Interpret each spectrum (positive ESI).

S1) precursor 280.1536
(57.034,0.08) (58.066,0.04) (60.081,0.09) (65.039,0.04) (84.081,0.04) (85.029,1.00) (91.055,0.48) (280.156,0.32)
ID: Ion formula C15H22NO4+; adduct and structure open. Class: Fatty Acyls. Confidence 1.00. Elutes at 7.3 min. Collision energy 53.
Peak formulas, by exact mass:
- m/z 280.156 C15H22NO4+ precursor
- m/z 91.055 C7H7+
- m/z 85.029 C4H5O2+
- m/z 60.081 C3H10N+
- m/z 57.034 C3H5O+

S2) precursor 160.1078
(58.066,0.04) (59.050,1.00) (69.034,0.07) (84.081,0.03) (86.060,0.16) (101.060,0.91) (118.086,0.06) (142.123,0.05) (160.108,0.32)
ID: C6H14N3O2+; most likely C6H13N3O2 as [M+H]+. No structure assigned. Class: Carboxylic acids and derivatives. Confidence 0.99. Elutes at 7.4 min. Collision energy 53.
Candidates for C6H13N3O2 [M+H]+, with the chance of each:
- 49% Guanidinobutyric acid methyl ester, COC(=O)CCCNC(=N)N
- 51% not listed
Peak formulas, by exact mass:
- m/z 160.108 C6H14N3O2+ precursor
- m/z 118.086 C5H12NO2+
- m/z 101.060 C5H9O2+
- m/z 86.060 C4H8NO+
- m/z 69.034 C4H5O+
- m/z 59.050 C3H7O+

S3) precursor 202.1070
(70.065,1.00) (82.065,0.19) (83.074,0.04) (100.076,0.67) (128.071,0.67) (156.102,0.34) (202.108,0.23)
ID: Ion formula C9H16NO4+; adduct and structure open. Class: Carboxylic acids and derivatives. Confidence 1.00. Elutes at 7.7 min. Collision energy 53.
Peak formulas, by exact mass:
- m/z 202.108 C9H16NO4+ precursor
- m/z 156.102 C8H14NO2+
- m/z 128.071 C6H10NO2+
- m/z 100.076 C5H10NO+
- m/z 82.065 C5H8N+
- m/z 70.065 C4H8N+

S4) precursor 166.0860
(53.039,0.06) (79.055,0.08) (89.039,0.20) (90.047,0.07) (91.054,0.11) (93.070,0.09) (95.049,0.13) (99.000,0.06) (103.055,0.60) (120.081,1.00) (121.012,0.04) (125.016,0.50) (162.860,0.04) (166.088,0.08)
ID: Ion formula C9H12NO2+; adduct and structure open. May be an in-source fragment. Confidence 1.00. Elutes at 7.7 min. Collision energy 53.
Peak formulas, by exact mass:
- m/z 166.088 C9H12NO2+ precursor
- m/z 120.081 C8H10N+
- m/z 103.055 C8H7+
- m/z 95.049 C6H7O+
- m/z 93.070 C7H9+
- m/z 91.054 C7H7+
- m/z 89.039 C7H5+
- m/z 79.055 C6H7+
- m/z 53.039 C4H5+

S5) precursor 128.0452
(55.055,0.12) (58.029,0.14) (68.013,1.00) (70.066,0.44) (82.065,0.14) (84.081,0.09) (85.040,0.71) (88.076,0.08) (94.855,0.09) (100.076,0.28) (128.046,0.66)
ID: C4H6N3O2+; most likely C4H5N3O2 as [M+H]+. No structure assigned. Confidence 0.98. Elutes at 7.7 min. Collision energy 53.
Candidates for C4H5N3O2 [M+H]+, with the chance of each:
- 45% 6-amino-1H-pyrimidine-2,4-dione, Nc1cc(=O)[nH]c(=O)[nH]1
- 12% 1,5-dihydro-1,3,5-triazepine-2,4-dione, O=C1NC=CNC(=O)N1
- 8% 1,2-dihydro-1,2,4-triazepine-3,5-dione, O=C1C=CNNC(=O)N1
- 6% 6-methylidene-1,3,5-triazinane-2,4-dione, C=C1NC(=O)NC(=O)N1
- 29% not listed
Peak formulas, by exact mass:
- m/z 128.046 C4H6N3O2+ precursor
- m/z 85.040 C3H5N2O+
- m/z 68.013 C3H2NO+
- m/z 58.029 C2H4NO+

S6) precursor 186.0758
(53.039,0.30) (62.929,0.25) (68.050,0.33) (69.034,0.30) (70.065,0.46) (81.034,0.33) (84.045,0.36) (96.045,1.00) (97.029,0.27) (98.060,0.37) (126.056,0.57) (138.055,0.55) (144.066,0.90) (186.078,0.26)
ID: Ion formula C8H12NO4+; adduct and structure open. Confidence 1.00. Elutes at 7.7 min. Collision energy 53.
Peak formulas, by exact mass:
- m/z 186.078 C8H12NO4+ precursor
- m/z 144.066 C6H10NO3+
- m/z 138.055 C7H8NO2+
- m/z 126.056 C6H8NO2+
- m/z 98.060 C5H8NO+
- m/z 97.029 C5H5O2+
- m/z 96.045 C5H6NO+
- m/z 84.045 C4H6NO+
- m/z 81.034 C5H5O+
- m/z 70.065 C4H8N+
- m/z 69.034 C4H5O+
- m/z 68.050 C4H6N+
- m/z 53.039 C4H5+

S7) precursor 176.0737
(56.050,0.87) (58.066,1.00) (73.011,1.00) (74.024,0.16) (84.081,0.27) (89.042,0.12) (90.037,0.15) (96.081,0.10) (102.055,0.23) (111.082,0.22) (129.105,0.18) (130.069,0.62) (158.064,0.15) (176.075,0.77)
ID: Ion formula C7H14NO2S+; adduct and structure open. Class: Carboxylic acids and derivatives. Confidence 1.00. Elutes at 7.8 min. Collision energy 53.
Peak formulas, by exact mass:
- m/z 176.075 C7H14NO2S+ precursor
- m/z 158.064 C7H12NOS+
- m/z 130.069 C6H12NS+
- m/z 111.082 C7H11O+
- m/z 102.055 C4H8NO2+
- m/z 96.081 C6H10N+
- m/z 90.037 C3H8NS+
- m/z 89.042 C4H9S+
- m/z 84.081 C5H10N+
- m/z 74.024 C2H4NO2+
- m/z 73.011 C3H5S+
- m/z 58.066 C3H8N+
- m/z 56.050 C3H6N+

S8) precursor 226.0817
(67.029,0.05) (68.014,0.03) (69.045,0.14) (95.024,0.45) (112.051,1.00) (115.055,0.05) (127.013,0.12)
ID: Ion formula C9H12N3O4+; adduct and structure open. Class: Diazines. Confidence 1.00. Elutes at 7.8 min. Collision energy 53.
Peak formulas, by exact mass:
- m/z 112.051 C4H6N3O+
- m/z 95.024 C4H3N2O+
- m/z 69.045 C3H5N2+
- m/z 67.029 C3H3N2+

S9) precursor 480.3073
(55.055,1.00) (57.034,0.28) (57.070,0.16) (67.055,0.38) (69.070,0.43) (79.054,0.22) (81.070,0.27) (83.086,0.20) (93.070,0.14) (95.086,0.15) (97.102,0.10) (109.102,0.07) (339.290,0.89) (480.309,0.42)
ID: LPE 18:1, C23H46NO7P, [M+H]+; lysophosphatidylethanolamine by its class-specific fragments. The chain is known only by its carbons and double bonds. Elutes at 7.9 min. Collision energy 53.
Peak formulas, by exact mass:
- m/z 480.309 C23H47NO7P+ precursor
- m/z 339.290 C21H39O3+
- m/z 109.102 C8H13+
- m/z 97.102 C7H13+
- m/z 95.086 C7H11+
- m/z 93.070 C7H9+
- m/z 83.086 C6H11+
- m/z 81.070 C6H9+
- m/z 79.054 C6H7+
- m/z 69.070 C5H9+
- m/z 67.055 C5H7+
- m/z 57.070 C4H9+
- m/z 57.034 C3H5O+
- m/z 55.055 C4H7+

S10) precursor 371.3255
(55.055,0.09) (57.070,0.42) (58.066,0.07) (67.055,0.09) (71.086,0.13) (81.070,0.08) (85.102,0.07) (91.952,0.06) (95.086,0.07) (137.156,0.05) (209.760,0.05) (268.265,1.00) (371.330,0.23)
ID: C21H43N2O3, seen as [M]+. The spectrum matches Myristamidopropyl betaine, CCCCCCCCCCCCCC(=O)NCCC[N+](C)(C)CC(=O)O (MSI level 2). Chain, branch and double-bond positions are not determined. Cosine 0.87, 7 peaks. Elutes at 7.9 min. Collision energy 53.
Peak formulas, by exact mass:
- m/z 371.330 C21H43N2O3+ precursor
- m/z 268.265 C17H34NO+
- m/z 95.086 C7H11+
- m/z 85.102 C6H13+
- m/z 81.070 C6H9+
- m/z 71.086 C5H11+
- m/z 67.055 C5H7+
- m/z 57.070 C4H9+

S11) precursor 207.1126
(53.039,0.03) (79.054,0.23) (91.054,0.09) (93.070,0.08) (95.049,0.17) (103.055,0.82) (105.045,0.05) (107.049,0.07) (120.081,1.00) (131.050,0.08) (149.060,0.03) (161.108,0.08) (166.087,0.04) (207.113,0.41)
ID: C11H15N2O2+; most likely C11H14N2O2 as [M+H]+. No structure assigned. Class: Carboxylic acids and derivatives. Confidence 1.00. Elutes at 8.1 min. Collision energy 53.
Candidates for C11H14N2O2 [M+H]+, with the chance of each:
- 17% CC(N)=NC(Cc1ccccc1)C(=O)O (in silico)
- 83% not listed
Peak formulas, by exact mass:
- m/z 207.113 C11H15N2O2+ precursor
- m/z 166.087 C9H12NO2+
- m/z 161.108 C10H13N2+
- m/z 131.050 C9H7O+
- m/z 120.081 C8H10N+
- m/z 107.049 C7H7O+
- m/z 105.045 C6H5N2+
- m/z 103.055 C8H7+
- m/z 95.049 C6H7O+
- m/z 93.070 C7H9+
- m/z 91.054 C7H7+
- m/z 79.054 C6H7+

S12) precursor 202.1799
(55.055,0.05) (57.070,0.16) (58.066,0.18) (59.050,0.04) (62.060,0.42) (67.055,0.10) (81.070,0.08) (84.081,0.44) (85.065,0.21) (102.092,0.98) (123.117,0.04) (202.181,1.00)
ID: Level 2: 4-Hydroxy-1-(2-hydroxyethyl)-2,2,6,6-tetramethylpiperidine | C11H23NO2 | [M+H]+ | CC1(C)CC(O)CC(C)(C)N1CCO. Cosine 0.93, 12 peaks. Elutes at 8.1 min. Collision energy 53.
Peak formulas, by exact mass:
- m/z 202.181 C11H24NO2+ precursor
- m/z 123.117 C9H15+
- m/z 102.092 C5H12NO+
- m/z 85.065 C5H9O+
- m/z 84.081 C5H10N+ tetrahydropyridinium (piperidine type)
- m/z 81.070 C6H9+
- m/z 67.055 C5H7+
- m/z 62.060 C2H8NO+
- m/z 59.050 C3H7O+
- m/z 58.066 C3H8N+
- m/z 57.070 C4H9+
- m/z 55.055 C4H7+

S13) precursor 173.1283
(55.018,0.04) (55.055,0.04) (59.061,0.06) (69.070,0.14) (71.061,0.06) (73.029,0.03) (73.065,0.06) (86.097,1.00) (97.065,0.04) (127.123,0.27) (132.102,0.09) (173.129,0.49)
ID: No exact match. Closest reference: 2-methyl-2-(piperidin-1-yl)propanoic acid, CC(C)(C(=O)O)N1CCCCC1 ([M+H]+ 172.1332), shifted by +0.9952 (+N -CH). 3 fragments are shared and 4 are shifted. So [M+H]+ of C8H16N2O2. Treat the relationship as a lead only. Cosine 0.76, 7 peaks. Elutes at 8.1 min. Collision energy 53.
Peak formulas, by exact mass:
- m/z 173.129 C8H17N2O2+ precursor
- m/z 127.123 C7H15N2+
- m/z 86.097 C5H12N+
- m/z 71.061 C3H7N2+
- m/z 69.070 C5H9+
- m/z 59.061 C2H7N2+

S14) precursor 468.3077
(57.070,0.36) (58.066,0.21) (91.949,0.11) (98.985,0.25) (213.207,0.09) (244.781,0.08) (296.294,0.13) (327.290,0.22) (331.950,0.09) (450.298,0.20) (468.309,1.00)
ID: lysophosphatidylethanolamine; LPE 17:0; C22H46NO7P; [M+H]+. Branching and the place of the chain on the backbone are not determined. Elutes at 8.1 min. Collision energy 53.
Peak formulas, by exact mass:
- m/z 468.309 C22H47NO7P+ precursor
- m/z 450.298 C22H45NO6P+
- m/z 327.290 C20H39O3+
- m/z 98.985 H4O4P+
- m/z 58.066 C3H8N+
- m/z 57.070 C4H9+

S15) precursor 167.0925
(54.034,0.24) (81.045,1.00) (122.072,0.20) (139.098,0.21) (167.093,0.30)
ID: Ion formula C7H11N4O+; adduct and structure open. Class: Diazines. Confidence 0.99. Elutes at 8.1 min. Collision energy 53.
Peak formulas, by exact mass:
- m/z 167.093 C7H11N4O+ precursor
- m/z 139.098 C6H11N4+
- m/z 122.072 C6H8N3+
- m/z 81.045 C4H5N2+
- m/z 54.034 C3H4N+

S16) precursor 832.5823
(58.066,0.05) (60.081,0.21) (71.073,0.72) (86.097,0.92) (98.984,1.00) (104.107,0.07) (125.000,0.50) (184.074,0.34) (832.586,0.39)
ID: [M+Na]+ of PC 38:4, C46H84NO8P. This ion alone may not settle the call. Confidence 0.90. Elutes at 8.3 min. Collision energy 53.
Peak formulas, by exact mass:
- m/z 832.586 C46H84NNaO8P+ precursor
- m/z 104.107 C5H14NO+
- m/z 86.097 C5H12N+
- m/z 60.081 C3H10N+
- m/z 58.066 C3H8N+

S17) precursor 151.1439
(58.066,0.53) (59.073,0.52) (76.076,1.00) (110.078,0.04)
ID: Ion formula C6H19N2O2+; adduct and structure open. Class: Organonitrogen compounds. Confidence 1.00. Elutes at 8.4 min. Collision energy 53.
Peak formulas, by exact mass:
- m/z 76.076 C3H10NO+
- m/z 58.066 C3H8N+

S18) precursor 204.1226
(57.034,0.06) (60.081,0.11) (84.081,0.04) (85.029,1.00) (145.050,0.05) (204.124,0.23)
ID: [M]+ of Acetylcarnitine (C9H18NO4); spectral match. CC(=O)OC(CC(=O)O)C[N+](C)(C)C. Elutes at 8.5 min. Collision energy 53.
Peak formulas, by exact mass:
- m/z 204.124 C9H18NO4+ precursor
- m/z 145.050 C6H9O4+ (*CC(CC(=O)O)OC(C)=O)
- m/z 85.029 C4H5O2+ acylcarnitine marker
- m/z 84.081 C5H10N+
- m/z 60.081 C3H10N+ protonated trimethylamine
- m/z 57.034 C3H5O+

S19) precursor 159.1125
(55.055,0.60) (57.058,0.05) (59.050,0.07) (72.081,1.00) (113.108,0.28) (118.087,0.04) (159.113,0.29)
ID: C7H15N2O2+; most likely C7H14N2O2 as [M+H]+. No structure assigned. Class: Carboxylic acids and derivatives. Confidence 0.99. Elutes at 8.6 min. Collision energy 53.
Candidates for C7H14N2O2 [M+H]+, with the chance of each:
- 22% C=C(N)NC(C(=O)O)C(C)C (in silico)
- 78% not listed
Peak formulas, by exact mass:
- m/z 159.113 C7H15N2O2+ precursor
- m/z 113.108 C6H13N2+
- m/z 72.081 C4H10N+
- m/z 59.050 C3H7O+
- m/z 55.055 C4H7+

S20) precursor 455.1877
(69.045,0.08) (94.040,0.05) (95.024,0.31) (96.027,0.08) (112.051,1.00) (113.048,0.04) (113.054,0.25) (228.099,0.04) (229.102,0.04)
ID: Ion formula C18H27N6O8+; adduct and structure open. Class: Pyrimidine nucleosides. Confidence 1.00. Elutes at 8.7 min. Collision energy 53.
Candidates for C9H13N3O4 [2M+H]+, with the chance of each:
- 30% Deoxycytidine, N=c1ccn(C2CC(O)C(CO)O2)c(O)n1
- 24% CC1OC(n2ccc(N)nc2=O)C(O)C1O
- 4% CC1OC(n2ccc(N)nc2=O)OC1CO
- 3% Pentopyranine-C, N=c1ccn(C2OCC(O)CC2O)c(O)n1
- 39% not listed
Peak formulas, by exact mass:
- m/z 228.099 C9H14N3O4+
- m/z 112.051 C4H6N3O+
- m/z 95.024 C4H3N2O+
- m/z 94.040 C4H4N3+
- m/z 69.045 C3H5N2+

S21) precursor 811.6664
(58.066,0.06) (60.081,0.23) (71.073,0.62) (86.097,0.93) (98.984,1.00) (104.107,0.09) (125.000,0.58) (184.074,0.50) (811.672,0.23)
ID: Lipid: SM 42:3;O2 (C47H91N2O6P, [M+H]+). Only the total of carbons and double bonds is known. Elutes at 8.8 min. Collision energy 53.
Peak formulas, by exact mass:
- m/z 811.672 C47H92N2O6P+ precursor
- m/z 184.074 C5H15NO4P+
- m/z 125.000 C2H6O4P+
- m/z 104.107 C5H14NO+
- m/z 98.984 H4O4P+
- m/z 86.097 C5H12N+
- m/z 60.081 C3H10N+
- m/z 58.066 C3H8N+

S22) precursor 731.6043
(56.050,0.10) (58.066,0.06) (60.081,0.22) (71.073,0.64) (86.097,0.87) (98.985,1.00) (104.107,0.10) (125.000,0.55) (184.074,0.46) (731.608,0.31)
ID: [M]+ of SM 36:1;O2, C41H84N2O6P. Confidence 0.95. Elutes at 8.9 min. Collision energy 53.
Peak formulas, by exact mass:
- m/z 731.608 C41H84N2O6P+ precursor
- m/z 184.074 C5H15NO4P+
- m/z 125.000 C2H6O4P+
- m/z 104.107 C5H14NO+
- m/z 98.985 H4O4P+
- m/z 86.097 C5H12N+
- m/z 60.081 C3H10N+
- m/z 58.066 C3H8N+
- m/z 56.050 C3H6N+

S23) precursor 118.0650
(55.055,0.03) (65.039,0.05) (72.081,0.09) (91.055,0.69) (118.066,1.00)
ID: Ion formula C8H8N+; adduct and structure open. May be an in-source fragment. Confidence 1.00. Elutes at 8.9 min. Collision energy 53.
Peak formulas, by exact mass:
- m/z 118.066 C8H8N+ precursor
- m/z 91.055 C7H7+
- m/z 65.039 C5H5+

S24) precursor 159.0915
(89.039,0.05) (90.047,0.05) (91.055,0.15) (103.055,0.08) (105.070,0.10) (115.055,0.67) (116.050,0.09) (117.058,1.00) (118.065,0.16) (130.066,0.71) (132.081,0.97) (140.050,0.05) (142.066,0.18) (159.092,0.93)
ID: C10H11N2+; most likely C10H10N2 as [M+H]+. No structure assigned. Class: Indoles and derivatives. Confidence 0.94. Elutes at 9.0 min. Collision energy 53.
Candidates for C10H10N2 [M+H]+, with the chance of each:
- 39% 1,2,3,4-tetrahydropyrrolo[2,3-b]indole, c1ccc2c3c([nH]c2c1)NCC3
- 10% 3-(aziridin-2-yl)-1H-indole, c1ccc2c(C3CN3)c[nH]c2c1
- 6% 2-(1H-indol-3-yl)ethanimine, N=CCc1c[nH]c2ccccc12
- 45% not listed
Peak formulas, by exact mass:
- m/z 159.092 C10H11N2+ precursor
- m/z 142.066 C10H8N+
- m/z 132.081 C9H10N+
- m/z 130.066 C9H8N+
- m/z 118.065 C8H8N+
- m/z 117.058 C8H7N+•
- m/z 116.050 C8H6N+
- m/z 115.055 C9H7+
- m/z 105.070 C8H9+
- m/z 103.055 C8H7+
- m/z 91.055 C7H7+
- m/z 89.039 C7H5+

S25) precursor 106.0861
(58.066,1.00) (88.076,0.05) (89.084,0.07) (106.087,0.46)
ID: C4H12NO2+; most likely C4H11NO2 as [M+H]+. No structure assigned. Confidence 0.92. Elutes at 9.0 min. Collision energy 53.
Candidates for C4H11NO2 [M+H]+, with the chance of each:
- 49% 2-hydroxy-N,N-dimethylethanamine oxide, C[N+](C)([O-])CCO
- 51% not listed
Peak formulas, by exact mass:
- m/z 106.087 C4H12NO2+ precursor
- m/z 88.076 C4H10NO+
- m/z 58.066 C3H8N+

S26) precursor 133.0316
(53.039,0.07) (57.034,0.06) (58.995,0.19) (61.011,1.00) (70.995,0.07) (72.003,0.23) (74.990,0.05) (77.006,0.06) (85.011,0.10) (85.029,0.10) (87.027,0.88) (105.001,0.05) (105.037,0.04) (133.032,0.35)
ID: Ion formula C5H9O2S+; adduct and structure open. Confidence 1.00. Elutes at 9.2 min. Collision energy 53.
Peak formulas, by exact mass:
- m/z 133.032 C5H9O2S+ precursor
- m/z 105.001 C3H5O2S+
- m/z 87.027 C4H7S+
- m/z 85.029 C4H5O2+
- m/z 85.011 C4H5S+
- m/z 77.006 C2H5OS+
- m/z 74.990 C2H3OS+
- m/z 70.995 C3H3S+
- m/z 61.011 C2H5S+
- m/z 58.995 C2H3S+
- m/z 57.034 C3H5O+
- m/z 53.039 C4H5+

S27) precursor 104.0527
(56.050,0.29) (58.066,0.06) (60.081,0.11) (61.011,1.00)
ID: Ion formula C4H10NS+; adduct and structure open. May be an in-source fragment. Confidence 1.00. Elutes at 9.2 min. Collision energy 53.
Peak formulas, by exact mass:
- m/z 61.011 C2H5S+
- m/z 60.081 C3H10N+
- m/z 58.066 C3H8N+
- m/z 56.050 C3H6N+

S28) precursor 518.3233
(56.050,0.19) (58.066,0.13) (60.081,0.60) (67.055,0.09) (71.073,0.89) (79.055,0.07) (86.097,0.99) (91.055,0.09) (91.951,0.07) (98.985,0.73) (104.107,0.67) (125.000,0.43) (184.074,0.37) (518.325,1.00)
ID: Ion formula C26H49NO7P+; adduct and structure open. Class: Glycerophospholipids. Confidence 0.99. Elutes at 9.2 min. Collision energy 53.
Peak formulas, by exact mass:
- m/z 518.325 C26H49NO7P+ precursor
- m/z 184.074 C5H15NO4P+
- m/z 125.000 C2H6O4P+
- m/z 104.107 C5H14NO+
- m/z 98.985 H4O4P+
- m/z 91.055 C7H7+
- m/z 86.097 C5H12N+
- m/z 79.055 C6H7+
- m/z 67.055 C5H7+
- m/z 60.081 C3H10N+
- m/z 58.066 C3H8N+
- m/z 56.050 C3H6N+

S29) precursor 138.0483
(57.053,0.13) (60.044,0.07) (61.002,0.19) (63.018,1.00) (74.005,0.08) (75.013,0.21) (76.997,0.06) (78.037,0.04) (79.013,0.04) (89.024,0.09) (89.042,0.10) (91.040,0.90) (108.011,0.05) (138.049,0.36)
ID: Not annotated. Elutes at 9.3 min. Collision energy 53.

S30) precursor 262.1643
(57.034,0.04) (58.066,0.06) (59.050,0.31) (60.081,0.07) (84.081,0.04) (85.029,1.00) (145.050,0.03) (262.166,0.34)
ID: Fragments are those of a acylcarnitine. Mass fits CAR 5:0;O, C12H23NO5, as [M+H]+. Only the carbons, unsaturation and extra oxygens of the chain are known. Elutes at 9.3 min. Collision energy 53.
Peak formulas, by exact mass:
- m/z 262.166 C12H24NO5+ precursor
- m/z 85.029 C4H5O2+
- m/z 60.081 C3H10N+
- m/z 59.050 C3H7O+
- m/z 58.066 C3H8N+
- m/z 57.034 C3H5O+

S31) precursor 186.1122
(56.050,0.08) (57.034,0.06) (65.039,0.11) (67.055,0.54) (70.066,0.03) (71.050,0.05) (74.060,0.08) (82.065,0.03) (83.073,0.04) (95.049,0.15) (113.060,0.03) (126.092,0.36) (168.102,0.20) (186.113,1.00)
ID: Ion formula C9H16NO3+; adduct and structure open. Confidence 1.00. Elutes at 9.4 min. Collision energy 53.
Peak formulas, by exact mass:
- m/z 186.113 C9H16NO3+ precursor
- m/z 168.102 C9H14NO2+
- m/z 126.092 C7H12NO+
- m/z 113.060 C6H9O2+
- m/z 95.049 C6H7O+
- m/z 82.065 C5H8N+
- m/z 74.060 C3H8NO+
- m/z 71.050 C4H7O+
- m/z 70.066 C4H8N+
- m/z 67.055 C5H7+
- m/z 65.039 C5H5+
- m/z 57.034 C3H5O+
- m/z 56.050 C3H6N+

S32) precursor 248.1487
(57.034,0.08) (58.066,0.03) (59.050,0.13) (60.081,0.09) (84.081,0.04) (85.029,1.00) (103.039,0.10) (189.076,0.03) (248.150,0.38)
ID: CAR 4:0;O, C11H21NO5, [M+H]+ (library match). Only the carbons, unsaturation and extra oxygens of the chain are known. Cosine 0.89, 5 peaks. Elutes at 9.4 min. Collision energy 53.
Peak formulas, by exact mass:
- m/z 248.150 C11H22NO5+ precursor
- m/z 189.076 C8H13O5+
- m/z 103.039 C4H7O3+
- m/z 85.029 C4H5O2+
- m/z 60.081 C3H10N+

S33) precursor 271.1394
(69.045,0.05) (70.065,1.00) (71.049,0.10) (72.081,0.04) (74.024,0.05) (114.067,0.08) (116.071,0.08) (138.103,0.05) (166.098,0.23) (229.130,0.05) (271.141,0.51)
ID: C11H19N4O4+; most likely C11H18N4O4 as [M+H]+. No structure assigned. Confidence 0.99. Elutes at 9.4 min. Collision energy 53.
Candidates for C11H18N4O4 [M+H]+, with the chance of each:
- 16% CC(=O)NC(CCCN=C1NC(=O)C(C)N1)C(=O)O (in silico)
- 84% not listed
Peak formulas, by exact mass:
- m/z 271.141 C11H19N4O4+ precursor
- m/z 229.130 C9H17N4O3+
- m/z 166.098 C8H12N3O+
- m/z 138.103 C7H12N3+
- m/z 116.071 C5H10NO2+
- m/z 114.067 C4H8N3O+
- m/z 74.024 C2H4NO2+
- m/z 71.049 C4H7O+
- m/z 70.065 C4H8N+
- m/z 69.045 C3H5N2+

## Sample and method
Source: Rattus norvegicus
Mass spectrometer: Thermo Q Exactive Orbitrap
Sample metadata: dose: 15 mg/kg/day; health: chronic social isolation (depression model); treatment: fluoxetine; time: 3 weeks treatment; material: serum; group: Chronic social isolation
Study: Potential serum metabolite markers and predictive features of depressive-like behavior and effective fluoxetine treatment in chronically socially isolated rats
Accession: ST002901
